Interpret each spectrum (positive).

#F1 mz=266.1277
    77.039 100 [C6H5+]
    65.038 97 [C5H5+]
    66.048 29
    51.021 29
    91.052 28
    58.065 23 [C3H8N+]
    82.046 18
    55.018 18 [C3H3O+]
    55.053 18 [C4H7+]
    113.038 17 [C9H5+]
Annotation?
Ion C16H16N3O+, likely [M+H]+ of C16H15N3O; structure open. (p = 0.91). Elutes at 1.2 min.

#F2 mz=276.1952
    91.053 100 [C7H7+]
    77.038 72 [C6H5+]
    115.052 59 [C9H7+]
    67.054 58 [C5H7+]
    57.069 51 [C4H9+]
    79.058 39
    119.084 33 [C9H11+]
    153.066 31
    129.072 31
    105.069 30 [C8H9+]
Which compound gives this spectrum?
Composition C17H26NO2+; not identified further. (p = 1.00). Elutes at 2.3 min.

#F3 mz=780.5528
    184.073 100 [C5H15NO4P+]
    86.096 59 [C5H12N+]
    124.999 28 [C2H6O4P+]
    60.080 17 [C3H10N+]
    185.076 6
    71.072 6
    98.983 4 [H4O4P+]
    104.105 4
What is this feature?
phosphatidylcholine; PC 36:5; C44H78NO8P; [M+H]+. Elutes at 2.7 min.

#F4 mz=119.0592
    50.015 100
    51.023 84 [C4H3+]
    59.932 14
    57.052 9
    64.033 6
    63.021 4 [C5H3+]
Identity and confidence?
Ion C7H7N2+, likely [M+H]+ of C7H6N2; structure open. (p = 0.96). Elutes at 1.2 min.
Possible structures for C7H6N2 [M+H]+ (probability): bis(prop-2-ynyl)cyanamide, C#CCN(C#N)CC#C 8%; 1,2-diazabicyclo[4.2.1]nona-2,4,6(9),7-tetraene, C1=Cc2ccn(c2)N=C1 5%; 2-ethenyl-1-isocyanocyclopropane-1-carbonitrile, [C-]#[N+]C1(C#N)CC1C=C 4%; something else 83%

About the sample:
Source: Antarctic bacteria
Acquired on: Agilent QTOF
Treatment: lipopolysaccharide (LPS)
Medium: ISP4
Data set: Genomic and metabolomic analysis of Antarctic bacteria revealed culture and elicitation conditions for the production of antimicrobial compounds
Tags: Metabolome, Antarctic, Bacteria
